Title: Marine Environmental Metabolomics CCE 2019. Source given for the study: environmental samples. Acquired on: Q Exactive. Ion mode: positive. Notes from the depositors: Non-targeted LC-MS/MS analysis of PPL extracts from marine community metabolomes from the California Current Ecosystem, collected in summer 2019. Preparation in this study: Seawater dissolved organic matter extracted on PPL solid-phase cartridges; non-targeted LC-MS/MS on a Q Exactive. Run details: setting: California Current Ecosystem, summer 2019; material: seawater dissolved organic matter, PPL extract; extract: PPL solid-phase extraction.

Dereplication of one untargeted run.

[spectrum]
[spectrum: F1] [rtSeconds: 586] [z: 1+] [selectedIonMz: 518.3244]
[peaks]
81.0705 [2]
86.0970 [20] [C5H12N+]
91.0546 [1]
93.0703 [2]
95.0862 [2]
104.1075 [71] [C5H14NO+]
105.0702 [1]
107.0859 [1]
109.1016 [1]
117.0551 [3]
119.0860 [2]
121.1013 [1]
125.0001 [8] [C2H6O4P+]
131.0856 [1]
133.1014 [1]
135.1172 [1]
145.1010 [1]
159.1170 [1]
184.0735 [100] [C5H15NO4P+]
329.2669 [1]
500.3146 [7] [C26H47NO6P+ (H2O lost)]
518.3235 [11] [C26H49NO7P+ precursor]
Interpretation: Lipid: LPC 18:3 (C26H48NO7P, [M+H]+).

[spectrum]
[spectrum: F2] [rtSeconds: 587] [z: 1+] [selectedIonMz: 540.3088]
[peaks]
79.0550 [1]
81.0706 [2]
86.0971 [23] [C5H12N+]
91.0549 [1]
93.0704 [2]
95.0860 [2]
104.1075 [75] [C5H14NO+]
105.0702 [2]
107.0859 [2]
109.0652 [1]
119.0855 [1]
125.0001 [9] [C2H6O4P+]
131.0858 [2]
133.1012 [2]
135.1169 [1]
145.1016 [1]
184.0735 [100] [C5H15NO4P+]
215.1799 [2]
390.1787 [3]
392.1765 [2]
522.2984 [5] [C28H45NO6P+ (H2O lost)]
540.3120 [11] [C28H47NO7P+ precursor]
Interpretation: Fragments are those of a lysophosphatidylcholine. Mass fits LPC 20:6, C28H46NO7P, as [M+H]+.

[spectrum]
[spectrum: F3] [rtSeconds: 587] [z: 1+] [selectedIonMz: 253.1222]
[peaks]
81.0706 [5] [C6H9+ (C11H8O2 lost)]
91.0550 [5] [C7H7+ (C10H10O2 lost)]
93.0707 [4] [C7H9+ (C10H8O2 lost)]
95.0860 [8] [C7H11+ (C10H6O2 lost)]
105.0340 [7] [C7H5O+ (C10H12O lost)]
105.0703 [5] [C8H9+ (C9H8O2 lost)]
107.0860 [5] [C8H11+ (C9H6O2 lost)]
109.1017 [6]
119.0859 [7] [C9H11+ (C8H6O2 lost)]
121.1015 [4] [C9H13+ (C8H4O2 lost)]
137.0964 [4] [C9H13O+ (C8H4O lost)]
175.0755 [81] [C11H11O2+ (C6H6 lost)]
175.1483 [8]
193.1010 [13] [C15H13+ (C2H4O2 lost)]
203.1437 [4]
207.0807 [9] [C15H11O+ (C2H6O lost)]
207.1163 [8]
217.1222 [4]
220.0889 [5]
221.1543 [9]
235.1119 [100] [C17H15O+ (H2O lost)]
253.1219 [76] [C17H17O2+ precursor]
Interpretation: Ion C17H17O2+, likely [M+H]+ of C17H16O2; structure open.

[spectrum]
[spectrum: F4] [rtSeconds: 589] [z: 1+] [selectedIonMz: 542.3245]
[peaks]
86.0970 [22] [C5H12N+]
104.1074 [79] [C5H14NO+]
125.0001 [10] [C2H6O4P+]
184.0734 [100] [C5H15NO4P+]
524.3135 [6]
542.3248 [12] [C28H49NO7P+ precursor]
Interpretation: [M+H]+ of LPC 20:5, C28H48NO7P (rule-based lipid annotation).

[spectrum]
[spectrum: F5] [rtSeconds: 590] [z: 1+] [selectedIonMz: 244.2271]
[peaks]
81.0706 [30] [C6H9+ (C8H21NO2 lost)]
83.0861 [11] [C6H11+ (C8H19NO2 lost)]
84.0814 [12] [C5H10N+ (C9H20O2 lost)]
85.1017 [7] [C6H13+ (C8H17NO2 lost)]
93.0707 [7] [C7H9+ (C7H21NO2 lost)]
95.0860 [43] [C7H11+ (C7H19NO2 lost)]
97.1018 [7] [C7H13+ (C7H17NO2 lost)]
109.1018 [23] [C8H13+ (C6H17NO2 lost)]
121.1015 [8] [C9H13+ (C5H17NO2 lost)]
122.0604 [9]
123.1171 [20] [C9H15+ (C5H15NO2 lost)]
135.1174 [8]
151.1481 [10] [C11H19+ (C3H11NO2 lost)]
183.1745 [6] [C12H23O+ (C2H7NO lost)]
191.1798 [14] [C14H23+ (2 H2O + NH3 lost)]
198.1367 [26]
226.1308 [8]
226.1814 [6]
226.2166 [12] [C14H28NO+ (H2O lost)]
226.2532 [15]
227.2006 [100] [C14H27O2+ (NH3 lost)]
244.2270 [38] [C14H30NO2+ precursor]
Interpretation: Ion C14H30NO2+, likely [M+H]+ of C14H29NO2; structure open.
Structure candidates for C14H29NO2 [M+H]+, most likely first: 11% N-lauroylethanolamine, CCCCCCCCCCCC(=O)NCCO; 89% something else

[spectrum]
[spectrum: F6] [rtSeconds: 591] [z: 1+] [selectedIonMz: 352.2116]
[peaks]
81.0704 [43] [C6H9+]
93.0703 [37] [C7H9+]
95.0860 [48] [C7H11+]
107.0860 [49] [C8H11+]
109.1013 [38] [C8H13+]
119.0857 [35] [C9H11+]
133.1011 [35]
173.1333 [31] [C13H17+ (C6H13NO5 lost)]
229.1589 [36] [C16H21O+ (C3H9NO4 lost)]
231.1741 [49]
257.1532 [74]
271.1699 [39] [C18H23O2+ (CH7NO3 lost)]
275.1647 [88] [C17H23O3+ (C2H7NO2 lost)]
285.1487 [100] [C18H21O3+ (CH9NO2 lost)]
289.2165 [43]
299.2012 [35]
303.1597 [88] [C18H23O4+ (CH7NO lost)]
311.1282 [38]
317.1750 [52] [C19H25O4+ (H2O + NH3 lost)]
317.2119 [67]
335.1851 [53]
335.2226 [44]
Interpretation: Ion C19H30NO5+, likely [M+NH4]+ of C19H26O5; structure open.

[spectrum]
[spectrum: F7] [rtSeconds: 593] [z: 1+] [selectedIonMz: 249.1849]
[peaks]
81.0705 [4] [C6H9+ (C10H16O2 lost)]
95.0860 [8] [C7H11+ (C9H14O2 lost)]
107.0860 [9] [C8H11+ (C8H14O2 lost)]
109.1015 [4] [C8H13+ (C8H12O2 lost)]
119.0858 [4] [C9H11+ (C7H14O2 lost)]
121.1014 [6] [C9H13+ (C7H12O2 lost)]
133.1013 [12]
147.1169 [11] [C11H15+ (C5H10O2 lost)]
161.1326 [8] [C12H17+ (C4H8O2 lost)]
163.1482 [13] [C12H19+ (C4H6O2 lost)]
165.1275 [6] [C11H17O+ (C5H8O lost)]
171.1169 [6] [C13H15+ (C3H10O2 lost)]
173.1326 [10] [C13H17+ (C3H8O2 lost)]
177.1639 [7] [C13H21+ (C3H4O2 lost)]
189.1639 [10] [C14H21+ (C2H4O2 lost)]
193.1224 [5] [C12H17O2+ (C4H8 lost)]
203.1795 [14] [C15H23+ (CH2O2 lost)]
207.1744 [9] [C14H23O+ (C2H2O lost)]
213.1638 [36] [C16H21+ (2 H2O lost)]
221.1901 [7] [C15H25O+ (CO lost)]
231.1744 [23] [C16H23O+ (H2O lost)]
249.1849 [100] [C16H25O2+ precursor]
Interpretation: Ion formula C16H25O2+; adduct and structure open.

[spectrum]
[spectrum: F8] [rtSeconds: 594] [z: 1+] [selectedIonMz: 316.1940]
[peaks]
81.0705 [7] [C6H9+]
88.0764 [9] [C4H10NO+]
93.0704 [8] [C7H9+]
95.0862 [8] [C7H11+]
102.0919 [5] [C5H12NO+]
105.0339 [9] [C7H5O+]
106.0372 [7]
106.0866 [8] [C4H12NO2+]
107.0859 [7] [C8H11+]
109.1016 [6] [C8H13+]
127.0579 [6] [C7H11S+ (C9H19NO3 lost)]
135.1172 [15] [C10H15+ (C6H15NO3S lost)]
149.0600 [39] [C9H9O2+ (C7H21NOS lost)]
150.0633 [39]
157.1046 [5] [C9H17S+ (C7H13NO3 lost)]
169.1048 [99] [C10H17S+ (C6H13NO3 lost)]
186.1313 [25] [C10H20NS+ (C6H10O3 lost)]
215.1103 [100] [C11H19O2S+ (C5H11NO lost)]
232.1369 [52] [C11H22NO2S+ (C5H8O lost)]
270.1894 [13] [C15H28NOS+ (CH2O2 lost)]
298.1875 [6]
316.1975 [11] [C16H30NO3S+ precursor]
Interpretation: Ion C16H30NO3S+, likely [M+H]+ of C16H29NO3S; structure open.

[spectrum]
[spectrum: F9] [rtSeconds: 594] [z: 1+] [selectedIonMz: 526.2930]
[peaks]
79.0549 [18] [C6H7+]
81.0705 [13] [C6H9+]
91.0548 [20] [C7H7+]
93.0704 [19] [C7H9+]
95.0496 [3]
95.0861 [11] [C7H11+]
102.0554 [57] [C4H8NO2+]
105.0703 [12] [C8H9+]
107.0859 [9] [C8H11+]
109.1016 [4]
117.0702 [8] [C9H9+]
119.0858 [11] [C9H11+]
120.0658 [6] [C4H10NO3+]
121.1015 [5] [C9H13+]
129.0701 [4]
131.0857 [10] [C10H11+]
133.1014 [8]
143.0857 [4]
145.1013 [7]
147.1169 [4] [C11H15+]
159.1169 [4] [C12H15+]
385.2740 [100] [C25H37O3+ (C2H8NO4P lost)]
Interpretation: Level 3: LPE 22:6 | C27H44NO7P | [M+H]+.

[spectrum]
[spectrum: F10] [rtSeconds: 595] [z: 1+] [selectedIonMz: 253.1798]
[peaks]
81.0706 [11] [C6H9+ (C9H16O3 lost)]
83.0865 [7] [C6H11+ (C9H14O3 lost)]
95.0862 [11] [C7H11+ (C8H14O3 lost)]
97.0288 [10] [C5H5O2+ (C10H20O lost)]
105.0704 [8] [C8H9+ (C7H16O3 lost)]
107.0859 [7] [C8H11+ (C7H14O3 lost)]
109.1015 [10] [C8H13+ (C7H12O3 lost)]
119.0862 [12] [C9H11+ (C6H14O3 lost)]
121.1016 [8] [C9H13+ (C6H12O3 lost)]
123.0445 [10] [C7H7O2+ (C8H18O lost)]
123.1170 [7] [C9H15+ (C6H10O3 lost)]
133.1011 [8]
137.0965 [7] [C9H13O+ (C6H12O2 lost)]
141.0547 [46] [C7H9O3+ (C8H16 lost)]
161.0967 [7]
179.0858 [71]
179.1069 [19] [C11H15O2+ (C4H10O lost)]
197.1174 [100] [C11H17O3+ (C4H8 lost)]
217.1945 [8]
221.1537 [8] [C14H21O2+ (CH4O lost)]
235.2049 [7]
253.1774 [16]
Interpretation: Ion C15H25O3+, likely [M+H]+ of C15H24O3; structure open.

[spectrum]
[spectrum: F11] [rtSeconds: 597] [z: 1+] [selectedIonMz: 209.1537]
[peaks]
81.0706 [6] [C6H9+ (C7H12O2 lost)]
85.0291 [68] [C4H5O2+ (C9H16 lost)]
93.0706 [6] [C7H9+ (C6H12O2 lost)]
95.0863 [6] [C7H11+ (C6H10O2 lost)]
99.0447 [24] [C5H7O2+ (C8H14 lost)]
107.0860 [8] [C8H11+ (C5H10O2 lost)]
109.1017 [6] [C8H13+ (C5H8O2 lost)]
111.1173 [61] [C8H15+ (C5H6O2 lost)]
121.1017 [6] [C9H13+ (C4H8O2 lost)]
123.1170 [8] [C9H15+ (C4H6O2 lost)]
131.0855 [4] [C10H11+ (C3H10O2 lost)]
133.1012 [7]
135.0807 [5] [C9H11O+ (C4H10O lost)]
135.1167 [5] [C10H15+ (C3H6O2 lost)]
147.1169 [4] [C11H15+ (C2H6O2 lost)]
149.0962 [4] [C10H13O+ (C3H8O lost)]
149.1328 [9] [C11H17+ (C2H4O2 lost)]
153.0910 [7] [C9H13O2+ (C4H8 lost)]
163.1483 [6] [C12H19+ (CH2O2 lost)]
173.1325 [5] [C13H17+ (2 H2O lost)]
191.1434 [9] [C13H19O+ (H2O lost)]
209.1537 [100] [C13H21O2+ precursor]
Interpretation: Ion formula C13H21O2+; adduct and structure open.

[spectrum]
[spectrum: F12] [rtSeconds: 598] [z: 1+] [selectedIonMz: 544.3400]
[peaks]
79.0550 [1]
81.0704 [2]
86.0971 [17] [C5H12N+]
93.0704 [2]
95.0498 [1]
95.0861 [2]
104.1075 [51] [C5H14NO+]
105.0705 [1]
107.0861 [1]
109.0651 [1]
109.1017 [1]
119.0860 [2]
121.1018 [1]
125.0001 [9] [C2H6O4P+]
131.0856 [2]
133.1015 [1]
145.1012 [1]
159.1171 [1]
184.0735 [100] [C5H15NO4P+]
526.3298 [5] [C28H49NO6P+ (H2O lost)]
544.3425 [9] [C28H51NO7P+ precursor]
Interpretation: [M+H]+ of LPC 20:4, C28H50NO7P (rule-based lipid annotation).

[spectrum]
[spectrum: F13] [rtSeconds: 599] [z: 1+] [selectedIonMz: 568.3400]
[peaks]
86.0968 [30] [C5H12N+]
91.0546 [1]
98.9844 [1]
104.1072 [96] [C5H14NO+]
124.9997 [14] [C2H6O4P+]
184.0730 [100] [C5H15NO4P+]
550.3286 [4]
568.3388 [7] [C30H51NO7P+ precursor]
Interpretation: Lipid: LPC 22:6 (C30H50NO7P, [M+H]+).

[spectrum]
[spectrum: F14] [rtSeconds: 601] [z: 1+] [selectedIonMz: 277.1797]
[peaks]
81.0705 [11] [C6H9+ (C11H16O3 lost)]
85.1018 [20] [C6H13+ (C11H12O3 lost)]
89.0603 [100]
95.0860 [5] [C7H11+ (C10H14O3 lost)]
107.0708 [4] [C4H11O3+ (C13H14 lost)]
109.0653 [6] [C7H9O+ (C10H16O2 lost)]
111.0444 [9] [C6H7O2+ (C11H18O lost)]
119.0858 [5] [C9H11+ (C8H14O3 lost)]
121.1015 [4] [C9H13+ (C8H12O3 lost)]
133.0861 [19]
135.1171 [4] [C10H15+ (C7H10O3 lost)]
137.0599 [73] [C8H9O2+ (C9H16O lost)]
147.0442 [11] [C9H7O2+ (C8H18O lost)]
147.1170 [6] [C11H15+ (C6H10O3 lost)]
151.0966 [32]
161.0962 [7] [C11H13O+ (C6H12O2 lost)]
165.0548 [14] [C9H9O3+ (C8H16 lost)]
175.1121 [4] [C12H15O+ (C5H10O2 lost)]
203.1794 [5] [C15H23+ (C2H2O3 lost)]
221.1171 [7] [C13H17O3+ (C4H8 lost)]
231.1745 [7] [C16H23O+ (CH2O2 lost)]
277.1834 [11] [C17H25O3+ precursor]
Interpretation: Ion formula C17H25O3+; adduct and structure open.

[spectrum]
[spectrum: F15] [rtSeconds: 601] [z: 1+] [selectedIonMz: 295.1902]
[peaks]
81.0706 [26] [C6H9+]
89.0603 [45]
90.0636 [19]
95.0861 [21] [C7H11+]
105.0704 [13] [C8H9+ (C9H18O4 lost)]
107.0858 [14] [C8H11+ (C9H16O4 lost)]
109.1015 [16] [C8H13+ (C9H14O4 lost)]
111.0444 [15] [C6H7O2+ (C11H20O2 lost)]
119.0857 [15] [C9H11+ (C8H16O4 lost)]
121.1016 [16] [C9H13+ (C8H14O4 lost)]
133.0862 [12]
133.1010 [14]
135.1170 [13] [C10H15+ (C7H12O4 lost)]
137.0599 [100] [C8H9O2+ (C9H18O2 lost)]
151.0970 [28] [C6H15O4+ (C11H12 lost)]
152.0997 [18]
161.0962 [13] [C11H13O+ (C6H14O3 lost)]
231.1745 [17] [C16H23O+ (CH2O2 + H2O lost)]
263.1653 [14] [C16H23O3+ (CH4O lost)]
277.1806 [42] [C17H25O3+ (H2O lost)]
278.2410 [14]
295.1924 [17] [C17H27O4+ precursor]
Interpretation: Ion C17H27O4+, likely [M+H]+ of C17H26O4; structure open.

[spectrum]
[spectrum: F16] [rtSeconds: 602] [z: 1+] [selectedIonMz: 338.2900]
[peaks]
81.0705 [4]
83.0862 [4]
85.1018 [17] [C6H13+]
89.0603 [100]
91.0548 [27] [C7H7+]
95.0861 [4] [C7H11+]
107.0707 [6] [C4H11O3+]
107.0861 [3]
119.0858 [3]
121.1015 [3]
133.0861 [43]
151.0966 [6] [C6H15O4+ (C11H25NO lost)]
155.1066 [4]
161.0968 [3]
177.1126 [8]
195.1229 [43] [C8H19O5+ (C9H21N lost)]
246.1981 [8]
275.2019 [3]
303.1960 [6]
321.1667 [3]
321.2055 [5]
321.2638 [47] [C17H37O5+ (NH3 lost)]
Interpretation: Ion C17H40NO5+, likely [M+NH4]+ of C17H36O5; structure open. Likely class: Organooxygen compounds.
Structure candidates for C17H36O5 [M+NH4]+, most likely first: 34% 2-[2-[2-(2-nonoxyethoxy)ethoxy]ethoxy]ethanol, CCCCCCCCCOCCOCCOCCOCCO; 6% 2-[2-[2-[2-(7-methyloctoxy)ethoxy]ethoxy]ethoxy]ethanol, CC(C)CCCCCCOCCOCCOCCOCCO; 60% something else

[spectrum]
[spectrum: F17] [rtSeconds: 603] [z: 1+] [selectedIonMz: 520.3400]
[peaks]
81.0704 [2]
86.0970 [19] [C5H12N+]
93.0704 [1]
95.0860 [2]
104.1075 [82] [C5H14NO+]
105.0703 [1]
121.1016 [1]
125.0001 [8] [C2H6O4P+]
184.0735 [100] [C5H15NO4P+]
258.1107 [1]
331.2397 [4]
337.2731 [1]
502.3295 [9] [C26H49NO6P+ (H2O lost)]
520.3406 [18] [C26H51NO7P+ precursor]
Interpretation: [M+H]+ of LPC 18:2, C26H50NO7P (rule-based lipid annotation).

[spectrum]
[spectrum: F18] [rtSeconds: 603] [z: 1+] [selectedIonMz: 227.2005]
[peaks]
79.0548 [9] [C6H7+ (C8H20O2 lost)]
81.0705 [34] [C6H9+ (C8H18O2 lost)]
83.0861 [12] [C6H11+ (C8H16O2 lost)]
85.0654 [14] [C5H9O+ (C9H18O lost)]
93.0704 [17] [C7H9+ (C7H18O2 lost)]
95.0861 [53] [C7H11+ (C7H16O2 lost)]
97.1017 [7] [C7H13+ (C7H14O2 lost)]
107.0860 [19] [C8H11+ (C6H16O2 lost)]
109.1016 [50] [C8H13+ (C6H14O2 lost)]
121.1014 [15] [C9H13+ (C5H14O2 lost)]
123.1171 [9] [C9H15+ (C5H12O2 lost)]
135.1170 [27]
145.0230 [7]
145.1013 [9]
149.1326 [12] [C11H17+ (C3H10O2 lost)]
159.0804 [8]
171.0388 [7]
171.0804 [6]
185.0962 [7]
191.1796 [16] [C14H23+ (2 H2O lost)]
209.1328 [7]
227.2005 [100] [C14H27O2+ precursor]
Interpretation: Ion formula C14H27O2+; adduct and structure open.

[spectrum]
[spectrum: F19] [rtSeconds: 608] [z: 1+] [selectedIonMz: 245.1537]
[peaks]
79.0550 [13] [C6H7+ (C10H14O2 lost)]
81.0705 [17] [C6H9+ (C10H12O2 lost)]
83.0861 [11] [C6H11+ (C10H10O2 lost)]
93.0705 [20] [C7H9+ (C9H12O2 lost)]
95.0860 [20] [C7H11+ (C9H10O2 lost)]
97.0653 [18] [C6H9O+ (C10H12O lost)]
107.0859 [26] [C8H11+ (C8H10O2 lost)]
109.0652 [11] [C7H9O+ (C9H12O lost)]
121.1015 [17] [C9H13+ (C7H8O2 lost)]
135.1170 [99] [C10H15+ (C6H6O2 lost)]
145.1012 [20]
153.1275 [78] [C10H17O+ (C6H4O lost)]
157.1012 [16] [C12H13+ (C4H8O2 lost)]
161.0962 [10] [C11H13O+ (C5H8O lost)]
163.1118 [27] [C11H15O+ (C5H6O lost)]
175.0755 [10] [C11H11O2+ (C5H10 lost)]
185.1335 [10] [C14H17+ (C2H4O2 lost)]
199.1483 [20] [C15H19+ (CH2O2 lost)]
203.1067 [11] [C13H15O2+ (C3H6 lost)]
227.1434 [17] [C16H19O+ (H2O lost)]
231.1592 [94]
245.1541 [100] [C16H21O2+ precursor]
Interpretation: Ion formula C16H21O2+; adduct and structure open.

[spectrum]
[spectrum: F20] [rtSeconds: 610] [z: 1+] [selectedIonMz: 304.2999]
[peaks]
81.0704 [1]
91.0548 [48] [C7H7+]
95.0861 [1]
105.0701 [1]
109.1017 [6] [C8H13+ (C13H25N lost)]
119.0859 [1]
133.1017 [1]
135.0806 [1]
145.0230 [2]
147.0805 [2]
147.1171 [1]
171.0390 [1]
171.1171 [1]
189.1275 [2]
209.0914 [1]
212.2375 [27] [C14H30N+ (C7H8 lost)]
227.1015 [4]
258.1935 [1]
286.1869 [3]
287.1638 [1]
287.2013 [1]
304.3001 [100] [C21H38N+ precursor]
Interpretation: [M]+ of C21H38N: Benzododecinium, CCCCCCCCCCCC[N+](C)(C)Cc1ccccc1, or an isomer much like it. Likely class: Benzene and substituted derivatives.
Structure candidates for C21H38N [M]+, most likely first: 92% Benzododecinium, CCCCCCCCCCCC[N+](C)(C)Cc1ccccc1; 8% something else
